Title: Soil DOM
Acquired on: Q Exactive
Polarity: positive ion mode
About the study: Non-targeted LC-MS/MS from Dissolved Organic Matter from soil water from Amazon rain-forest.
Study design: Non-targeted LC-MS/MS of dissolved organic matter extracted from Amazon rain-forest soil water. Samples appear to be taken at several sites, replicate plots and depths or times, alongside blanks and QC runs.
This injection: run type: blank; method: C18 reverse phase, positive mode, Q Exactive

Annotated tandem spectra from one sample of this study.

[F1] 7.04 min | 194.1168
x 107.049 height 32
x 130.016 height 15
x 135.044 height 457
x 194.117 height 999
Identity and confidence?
Composition C11H16NO2+; not identified further.
Peak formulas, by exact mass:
- m/z 194.117 C11H16NO2+ (precursor)
- m/z 135.044 C8H7O2+ (C3H9N lost)
- m/z 107.049 C7H7O+ (C4H9NO lost)

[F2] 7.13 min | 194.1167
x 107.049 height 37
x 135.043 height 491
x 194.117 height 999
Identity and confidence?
Composition C11H16NO2+; not identified further.
Peak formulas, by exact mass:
- m/z 194.117 C11H16NO2+ (precursor)
- m/z 135.043 C8H7O2+ (C3H9N lost)
- m/z 107.049 C7H7O+ (C4H9NO lost)

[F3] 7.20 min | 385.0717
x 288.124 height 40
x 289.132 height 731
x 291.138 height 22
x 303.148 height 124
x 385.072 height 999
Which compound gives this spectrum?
No confident match or formula.

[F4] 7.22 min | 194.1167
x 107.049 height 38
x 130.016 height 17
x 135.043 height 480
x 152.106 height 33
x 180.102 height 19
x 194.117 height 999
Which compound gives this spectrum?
Composition C11H16NO2+; not identified further.
Peak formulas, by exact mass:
- m/z 194.117 C11H16NO2+ (precursor)
- m/z 152.106 C9H14NO+ (C2H2O lost)
- m/z 135.043 C8H7O2+ (C3H9N lost)
- m/z 107.049 C7H7O+ (C4H9NO lost)

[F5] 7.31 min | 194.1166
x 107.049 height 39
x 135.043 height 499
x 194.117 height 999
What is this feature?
Composition C11H16NO2+; not identified further.
Peak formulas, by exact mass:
- m/z 194.117 C11H16NO2+ (precursor)
- m/z 135.043 C8H7O2+ (C3H9N lost)
- m/z 107.049 C7H7O+ (C4H9NO lost)

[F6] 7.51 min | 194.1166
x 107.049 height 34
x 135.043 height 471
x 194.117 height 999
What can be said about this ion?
Composition C11H16NO2+; not identified further.
Peak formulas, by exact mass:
- m/z 194.117 C11H16NO2+ (precursor)
- m/z 135.043 C8H7O2+ (C3H9N lost)
- m/z 107.049 C7H7O+ (C4H9NO lost)

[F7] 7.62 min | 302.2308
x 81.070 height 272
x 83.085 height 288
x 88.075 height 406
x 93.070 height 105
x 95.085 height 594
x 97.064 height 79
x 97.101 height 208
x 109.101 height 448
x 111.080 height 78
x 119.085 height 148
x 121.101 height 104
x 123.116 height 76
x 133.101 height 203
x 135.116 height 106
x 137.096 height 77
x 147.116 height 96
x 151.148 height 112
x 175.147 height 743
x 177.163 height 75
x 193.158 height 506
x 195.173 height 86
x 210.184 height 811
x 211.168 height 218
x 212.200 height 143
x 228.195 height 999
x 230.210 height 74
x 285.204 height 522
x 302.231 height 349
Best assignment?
Composition C16H32NO4+; not identified further.
Peak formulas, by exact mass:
- m/z 302.231 C16H32NO4+ (precursor)
- m/z 285.204 C16H29O4+ (NH3 lost)
- m/z 230.210 C13H28NO2+ (C3H4O2 lost)
- m/z 228.195 C13H26NO2+ (C3H6O2 lost)
- m/z 212.200 C13H26NO+ (C3H6O3 lost)
- m/z 211.168 C13H23O2+ (C3H9NO2 lost)
- m/z 210.184 C13H24NO+ (C3H8O3 lost)
- m/z 195.173 C13H23O+
- m/z 193.158 C13H21O+
- m/z 177.163 C13H21+
- m/z 175.147 C13H19+
- m/z 151.148 C11H19+
- m/z 147.116 C11H15+
- m/z 137.096 C9H13O+
- m/z 135.116 C10H15+
- m/z 133.101 C10H13+
- m/z 123.116 C9H15+
- m/z 121.101 C9H13+
- m/z 119.085 C9H11+
- m/z 111.080 C7H11O+
- m/z 109.101 C8H13+
- m/z 97.101 C7H13+
- m/z 97.064 C6H9O+
- m/z 95.085 C7H11+
- m/z 93.070 C7H9+
- m/z 83.085 C6H11+
- m/z 81.070 C6H9+

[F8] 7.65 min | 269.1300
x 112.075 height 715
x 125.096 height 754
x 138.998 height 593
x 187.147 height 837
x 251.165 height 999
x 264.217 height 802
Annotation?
Unassigned.

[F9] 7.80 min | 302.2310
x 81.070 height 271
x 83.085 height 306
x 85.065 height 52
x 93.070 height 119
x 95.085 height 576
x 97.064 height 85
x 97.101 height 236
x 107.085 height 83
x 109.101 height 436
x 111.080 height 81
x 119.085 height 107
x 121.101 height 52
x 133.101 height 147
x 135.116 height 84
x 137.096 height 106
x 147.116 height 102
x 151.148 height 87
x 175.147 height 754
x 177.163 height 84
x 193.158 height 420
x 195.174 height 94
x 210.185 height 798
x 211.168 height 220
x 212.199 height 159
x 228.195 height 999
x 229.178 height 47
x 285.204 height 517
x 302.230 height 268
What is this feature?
Composition C16H32NO4+; not identified further.
Peak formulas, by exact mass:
- m/z 302.230 C16H32NO4+ (precursor)
- m/z 285.204 C16H29O4+ (NH3 lost)
- m/z 229.178 C13H25O3+ (C3H7NO lost)
- m/z 228.195 C13H26NO2+ (C3H6O2 lost)
- m/z 212.199 C13H26NO+ (C3H6O3 lost)
- m/z 211.168 C13H23O2+ (C3H9NO2 lost)
- m/z 210.185 C13H24NO+ (C3H8O3 lost)
- m/z 195.174 C13H23O+
- m/z 193.158 C13H21O+
- m/z 177.163 C13H21+
- m/z 175.147 C13H19+
- m/z 151.148 C11H19+
- m/z 147.116 C11H15+
- m/z 137.096 C9H13O+
- m/z 135.116 C10H15+
- m/z 133.101 C10H13+
- m/z 121.101 C9H13+
- m/z 119.085 C9H11+
- m/z 111.080 C7H11O+
- m/z 109.101 C8H13+
- m/z 107.085 C8H11+
- m/z 97.101 C7H13+
- m/z 97.064 C6H9O+
- m/z 95.085 C7H11+
- m/z 93.070 C7H9+
- m/z 85.065 C5H9O+
- m/z 83.085 C6H11+
- m/z 81.070 C6H9+

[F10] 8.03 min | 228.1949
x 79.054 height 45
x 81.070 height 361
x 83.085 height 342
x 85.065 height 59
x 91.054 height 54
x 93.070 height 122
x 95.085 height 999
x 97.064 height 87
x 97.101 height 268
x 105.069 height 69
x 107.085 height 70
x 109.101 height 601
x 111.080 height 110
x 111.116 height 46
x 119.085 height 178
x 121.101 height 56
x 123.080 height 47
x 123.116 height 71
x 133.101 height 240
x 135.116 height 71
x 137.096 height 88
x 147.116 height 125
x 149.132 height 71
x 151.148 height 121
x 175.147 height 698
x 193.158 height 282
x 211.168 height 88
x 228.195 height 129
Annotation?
Composition C13H26NO2+; not identified further. Class: Fatty Acyls.
Peak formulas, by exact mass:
- m/z 228.195 C13H26NO2+ (precursor)
- m/z 211.168 C13H23O2+ (NH3 lost)
- m/z 193.158 C13H21O+ (H2O + NH3 lost)
- m/z 175.147 C13H19+ (2 H2O + NH3 lost)
- m/z 151.148 C11H19+ (C2H7NO2 lost)
- m/z 149.132 C11H17+ (C2H9NO2 lost)
- m/z 147.116 C11H15+ (C2H11NO2 lost)
- m/z 135.116 C10H15+ (C3H11NO2 lost)
- m/z 133.101 C10H13+ (C3H13NO2 lost)
- m/z 123.116 C9H15+
- m/z 123.080 C8H11O+
- m/z 121.101 C9H13+
- m/z 119.085 C9H11+
- m/z 111.116 C8H15+
- m/z 111.080 C7H11O+
- m/z 109.101 C8H13+
- m/z 107.085 C8H11+
- m/z 105.069 C8H9+
- m/z 97.101 C7H13+
- m/z 97.064 C6H9O+
- m/z 95.085 C7H11+
- m/z 93.070 C7H9+
- m/z 91.054 C7H7+
- m/z 85.065 C5H9O+
- m/z 83.085 C6H11+
- m/z 81.070 C6H9+
- m/z 79.054 C6H7+

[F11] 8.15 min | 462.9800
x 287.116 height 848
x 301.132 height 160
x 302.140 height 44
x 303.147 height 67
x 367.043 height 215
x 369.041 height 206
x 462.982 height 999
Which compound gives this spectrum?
Unknown.

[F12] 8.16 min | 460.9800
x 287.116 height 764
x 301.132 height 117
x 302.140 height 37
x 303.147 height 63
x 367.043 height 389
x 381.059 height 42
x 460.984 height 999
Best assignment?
No confident match or formula.

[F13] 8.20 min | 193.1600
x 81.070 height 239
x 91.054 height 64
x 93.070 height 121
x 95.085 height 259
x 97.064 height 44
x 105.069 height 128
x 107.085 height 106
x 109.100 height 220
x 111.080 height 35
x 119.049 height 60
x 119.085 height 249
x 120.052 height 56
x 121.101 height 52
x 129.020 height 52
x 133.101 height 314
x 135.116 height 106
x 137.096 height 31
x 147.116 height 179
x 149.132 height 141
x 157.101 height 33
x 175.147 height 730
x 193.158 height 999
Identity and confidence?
Composition C13H21O+; not identified further.
Peak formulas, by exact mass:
- m/z 193.158 C13H21O+ (precursor)
- m/z 175.147 C13H19+ (H2O lost)
- m/z 149.132 C11H17+ (C2H4O lost)
- m/z 147.116 C11H15+ (C2H6O lost)
- m/z 137.096 C9H13O+ (C4H8 lost)
- m/z 135.116 C10H15+ (C3H6O lost)
- m/z 133.101 C10H13+ (C3H8O lost)
- m/z 121.101 C9H13+ (C4H8O lost)
- m/z 119.085 C9H11+ (C4H10O lost)
- m/z 111.080 C7H11O+ (C6H10 lost)
- m/z 109.100 C8H13+ (C5H8O lost)
- m/z 107.085 C8H11+ (C5H10O lost)
- m/z 105.069 C8H9+ (C5H12O lost)
- m/z 97.064 C6H9O+ (C7H12 lost)
- m/z 95.085 C7H11+ (C6H10O lost)
- m/z 93.070 C7H9+
- m/z 91.054 C7H7+
- m/z 81.070 C6H9+

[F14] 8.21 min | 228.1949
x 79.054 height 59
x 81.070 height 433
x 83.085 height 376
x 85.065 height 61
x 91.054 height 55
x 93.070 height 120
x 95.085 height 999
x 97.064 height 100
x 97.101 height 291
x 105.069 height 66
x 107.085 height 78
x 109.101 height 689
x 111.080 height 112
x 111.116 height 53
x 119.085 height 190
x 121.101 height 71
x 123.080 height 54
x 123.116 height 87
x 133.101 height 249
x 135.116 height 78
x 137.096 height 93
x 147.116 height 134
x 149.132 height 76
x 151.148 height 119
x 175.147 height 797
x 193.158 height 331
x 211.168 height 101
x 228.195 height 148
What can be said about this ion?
Composition C13H26NO2+; not identified further. Class: Fatty Acyls.
Peak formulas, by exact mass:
- m/z 228.195 C13H26NO2+ (precursor)
- m/z 211.168 C13H23O2+ (NH3 lost)
- m/z 193.158 C13H21O+ (H2O + NH3 lost)
- m/z 175.147 C13H19+ (2 H2O + NH3 lost)
- m/z 151.148 C11H19+ (C2H7NO2 lost)
- m/z 149.132 C11H17+ (C2H9NO2 lost)
- m/z 147.116 C11H15+ (C2H11NO2 lost)
- m/z 135.116 C10H15+ (C3H11NO2 lost)
- m/z 133.101 C10H13+ (C3H13NO2 lost)
- m/z 123.116 C9H15+
- m/z 123.080 C8H11O+
- m/z 121.101 C9H13+
- m/z 119.085 C9H11+
- m/z 111.116 C8H15+
- m/z 111.080 C7H11O+
- m/z 109.101 C8H13+
- m/z 107.085 C8H11+
- m/z 105.069 C8H9+
- m/z 97.101 C7H13+
- m/z 97.064 C6H9O+
- m/z 95.085 C7H11+
- m/z 93.070 C7H9+
- m/z 91.054 C7H7+
- m/z 85.065 C5H9O+
- m/z 83.085 C6H11+
- m/z 81.070 C6H9+
- m/z 79.054 C6H7+

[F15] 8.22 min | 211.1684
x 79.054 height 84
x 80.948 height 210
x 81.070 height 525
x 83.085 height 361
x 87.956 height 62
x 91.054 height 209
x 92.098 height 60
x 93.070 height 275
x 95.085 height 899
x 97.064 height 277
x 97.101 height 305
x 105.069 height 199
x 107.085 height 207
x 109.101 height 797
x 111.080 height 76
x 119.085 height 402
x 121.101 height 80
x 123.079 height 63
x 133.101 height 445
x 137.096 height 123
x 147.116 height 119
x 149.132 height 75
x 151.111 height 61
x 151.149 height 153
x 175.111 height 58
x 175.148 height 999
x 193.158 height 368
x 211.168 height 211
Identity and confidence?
Composition C13H23O2+; not identified further.
Peak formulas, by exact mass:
- m/z 211.168 C13H23O2+ (precursor)
- m/z 193.158 C13H21O+ (H2O lost)
- m/z 175.148 C13H19+ (2 H2O lost)
- m/z 151.111 C10H15O+ (C3H8O lost)
- m/z 149.132 C11H17+ (C2H6O2 lost)
- m/z 147.116 C11H15+ (C2H8O2 lost)
- m/z 137.096 C9H13O+ (C4H10O lost)
- m/z 133.101 C10H13+ (C3H10O2 lost)
- m/z 123.079 C8H11O+ (C5H12O lost)
- m/z 121.101 C9H13+ (C4H10O2 lost)
- m/z 111.080 C7H11O+
- m/z 109.101 C8H13+
- m/z 107.085 C8H11+
- m/z 105.069 C8H9+
- m/z 97.101 C7H13+
- m/z 97.064 C6H9O+
- m/z 95.085 C7H11+
- m/z 93.070 C7H9+
- m/z 91.054 C7H7+
- m/z 83.085 C6H11+
- m/z 81.070 C6H9+
- m/z 79.054 C6H7+

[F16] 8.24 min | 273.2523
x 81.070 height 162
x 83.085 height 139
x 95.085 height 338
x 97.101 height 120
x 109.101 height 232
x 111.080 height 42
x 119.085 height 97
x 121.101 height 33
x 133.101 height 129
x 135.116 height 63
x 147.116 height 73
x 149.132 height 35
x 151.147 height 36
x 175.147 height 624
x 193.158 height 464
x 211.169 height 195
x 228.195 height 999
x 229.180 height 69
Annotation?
Composition C15H33N2O2+; not identified further. Another ion of the same compound would help confirm this.
Peak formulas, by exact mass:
- m/z 228.195 C13H26NO2+ (C2H7N lost)
- m/z 147.116 C11H15+
- m/z 135.116 C10H15+
- m/z 133.101 C10H13+
- m/z 119.085 C9H11+
- m/z 111.080 C7H11O+
- m/z 109.101 C8H13+
- m/z 97.101 C7H13+
- m/z 95.085 C7H11+
- m/z 83.085 C6H11+
- m/z 81.070 C6H9+

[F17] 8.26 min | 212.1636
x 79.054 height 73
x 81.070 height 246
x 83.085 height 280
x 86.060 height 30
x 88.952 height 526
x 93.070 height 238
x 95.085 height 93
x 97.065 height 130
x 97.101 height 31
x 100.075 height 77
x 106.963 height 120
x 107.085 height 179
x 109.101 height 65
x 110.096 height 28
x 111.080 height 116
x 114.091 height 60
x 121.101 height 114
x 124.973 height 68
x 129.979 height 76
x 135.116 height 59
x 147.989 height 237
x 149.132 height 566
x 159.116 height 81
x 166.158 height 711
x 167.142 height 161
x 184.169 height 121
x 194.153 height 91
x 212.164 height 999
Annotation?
Composition C12H22NO2+; not identified further.
Peak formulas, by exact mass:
- m/z 212.164 C12H22NO2+ (precursor)
- m/z 194.153 C12H20NO+ (H2O lost)
- m/z 184.169 C11H22NO+ (CO lost)
- m/z 167.142 C11H19O+ (CH3NO lost)
- m/z 166.158 C11H20N+ (CH2O2 lost)
- m/z 159.116 C12H15+ (2 H2O + NH3 lost)
- m/z 149.132 C11H17+ (CH5NO2 lost)
- m/z 135.116 C10H15+ (C2H7NO2 lost)
- m/z 121.101 C9H13+ (C3H9NO2 lost)
- m/z 114.091 C6H12NO+ (C6H10O lost)
- m/z 111.080 C7H11O+
- m/z 110.096 C7H12N+
- m/z 109.101 C8H13+
- m/z 107.085 C8H11+
- m/z 100.075 C5H10NO+
- m/z 97.101 C7H13+
- m/z 97.065 C6H9O+
- m/z 95.085 C7H11+
- m/z 93.070 C7H9+
- m/z 86.060 C4H8NO+
- m/z 83.085 C6H11+
- m/z 81.070 C6H9+
- m/z 79.054 C6H7+
Structure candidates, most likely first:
- 0.16 azacyclotridecane-2,13-dione, O=C1CCCCCCCCCCC(=O)N1 as [M+H]+
- 0.09 12-amino-12-oxododecanoic acid, NC(=O)CCCCCCCCCCC(=O)O as [M+H-H2O]+ (in silico)
- 0.75 not listed

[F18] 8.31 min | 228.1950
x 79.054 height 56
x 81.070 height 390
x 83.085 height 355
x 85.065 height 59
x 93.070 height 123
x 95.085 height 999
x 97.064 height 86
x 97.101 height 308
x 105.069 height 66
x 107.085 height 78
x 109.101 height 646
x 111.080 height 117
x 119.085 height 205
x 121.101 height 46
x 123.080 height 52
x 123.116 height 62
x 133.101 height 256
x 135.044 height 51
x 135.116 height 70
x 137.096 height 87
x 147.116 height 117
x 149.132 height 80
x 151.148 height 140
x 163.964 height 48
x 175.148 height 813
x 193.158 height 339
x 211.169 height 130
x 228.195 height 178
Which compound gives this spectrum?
Composition C13H26NO2+; not identified further. Class: Fatty Acyls.
Peak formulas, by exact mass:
- m/z 228.195 C13H26NO2+ (precursor)
- m/z 211.169 C13H23O2+ (NH3 lost)
- m/z 193.158 C13H21O+ (H2O + NH3 lost)
- m/z 175.148 C13H19+ (2 H2O + NH3 lost)
- m/z 151.148 C11H19+ (C2H7NO2 lost)
- m/z 149.132 C11H17+ (C2H9NO2 lost)
- m/z 147.116 C11H15+ (C2H11NO2 lost)
- m/z 135.116 C10H15+ (C3H11NO2 lost)
- m/z 133.101 C10H13+ (C3H13NO2 lost)
- m/z 123.116 C9H15+
- m/z 123.080 C8H11O+
- m/z 121.101 C9H13+
- m/z 119.085 C9H11+
- m/z 111.080 C7H11O+
- m/z 109.101 C8H13+
- m/z 107.085 C8H11+
- m/z 105.069 C8H9+
- m/z 97.101 C7H13+
- m/z 97.064 C6H9O+
- m/z 95.085 C7H11+
- m/z 93.070 C7H9+
- m/z 85.065 C5H9O+
- m/z 83.085 C6H11+
- m/z 81.070 C6H9+
- m/z 79.054 C6H7+

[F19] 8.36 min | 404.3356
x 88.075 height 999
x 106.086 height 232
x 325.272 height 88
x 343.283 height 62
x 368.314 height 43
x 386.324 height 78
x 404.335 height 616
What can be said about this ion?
Likely formula C22H45NO5 ([M+H]+, ion C22H46NO5+).
Peak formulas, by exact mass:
- m/z 404.335 C22H46NO5+ (precursor)
- m/z 386.324 C22H44NO4+ (H2O lost)
- m/z 368.314 C22H42NO3+ (2 H2O lost)
- m/z 343.283 C20H39O4+ (C2H7NO lost)
- m/z 325.272 C20H37O3+ (C2H9NO2 lost)
- m/z 106.086 C4H12NO2+
- m/z 88.075 C4H10NO+
Structure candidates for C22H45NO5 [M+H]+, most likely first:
- 0.15 CCCCCCCCC(O)C(O)CCCCCCCC(=O)N(CCO)CCO (in silico)
- 0.85 not listed

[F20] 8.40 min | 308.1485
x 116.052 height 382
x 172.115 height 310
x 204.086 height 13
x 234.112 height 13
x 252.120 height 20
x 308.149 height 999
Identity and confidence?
No annotation.

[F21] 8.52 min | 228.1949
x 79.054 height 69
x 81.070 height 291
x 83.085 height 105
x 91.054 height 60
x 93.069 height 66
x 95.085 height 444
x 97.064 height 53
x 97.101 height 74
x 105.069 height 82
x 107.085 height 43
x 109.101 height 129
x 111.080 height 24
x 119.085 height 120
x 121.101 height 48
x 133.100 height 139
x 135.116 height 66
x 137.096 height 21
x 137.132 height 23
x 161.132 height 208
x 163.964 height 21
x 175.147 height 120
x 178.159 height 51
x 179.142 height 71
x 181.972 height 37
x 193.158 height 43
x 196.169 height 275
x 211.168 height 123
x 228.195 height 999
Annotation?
Composition C13H26NO2+; not identified further.
Peak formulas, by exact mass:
- m/z 228.195 C13H26NO2+ (precursor)
- m/z 211.168 C13H23O2+ (NH3 lost)
- m/z 196.169 C12H22NO+ (CH4O lost)
- m/z 193.158 C13H21O+ (H2O + NH3 lost)
- m/z 179.142 C12H19O+ (CH7NO lost)
- m/z 178.159 C12H20N+ (CH6O2 lost)
- m/z 175.147 C13H19+ (2 H2O + NH3 lost)
- m/z 161.132 C12H17+ (CH9NO2 lost)
- m/z 137.132 C10H17+ (C3H9NO2 lost)
- m/z 135.116 C10H15+ (C3H11NO2 lost)
- m/z 133.100 C10H13+ (C3H13NO2 lost)
- m/z 121.101 C9H13+
- m/z 119.085 C9H11+
- m/z 111.080 C7H11O+
- m/z 109.101 C8H13+
- m/z 107.085 C8H11+
- m/z 105.069 C8H9+
- m/z 97.101 C7H13+
- m/z 97.064 C6H9O+
- m/z 95.085 C7H11+
- m/z 93.069 C7H9+
- m/z 91.054 C7H7+
- m/z 83.085 C6H11+
- m/z 81.070 C6H9+
- m/z 79.054 C6H7+

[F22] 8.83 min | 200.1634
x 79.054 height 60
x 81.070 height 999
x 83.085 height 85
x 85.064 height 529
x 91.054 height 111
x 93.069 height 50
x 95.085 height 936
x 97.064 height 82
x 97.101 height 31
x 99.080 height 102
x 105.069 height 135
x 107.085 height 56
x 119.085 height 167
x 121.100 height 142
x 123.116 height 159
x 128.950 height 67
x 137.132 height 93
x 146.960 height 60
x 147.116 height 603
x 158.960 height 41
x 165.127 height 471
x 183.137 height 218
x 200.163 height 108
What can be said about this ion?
Composition C11H22NO2+; not identified further.
Peak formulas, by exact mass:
- m/z 200.163 C11H22NO2+ (precursor)
- m/z 183.137 C11H19O2+ (NH3 lost)
- m/z 165.127 C11H17O+ (H2O + NH3 lost)
- m/z 147.116 C11H15+ (2 H2O + NH3 lost)
- m/z 137.132 C10H17+ (CH5NO2 lost)
- m/z 123.116 C9H15+ (C2H7NO2 lost)
- m/z 121.100 C9H13+ (C2H9NO2 lost)
- m/z 119.085 C9H11+ (C2H11NO2 lost)
- m/z 107.085 C8H11+ (C3H11NO2 lost)
- m/z 105.069 C8H9+ (C3H13NO2 lost)
- m/z 99.080 C6H11O+
- m/z 97.064 C6H9O+
- m/z 95.085 C7H11+
- m/z 93.069 C7H9+
- m/z 91.054 C7H7+
- m/z 85.064 C5H9O+
- m/z 83.085 C6H11+
- m/z 81.070 C6H9+
- m/z 79.054 C6H7+
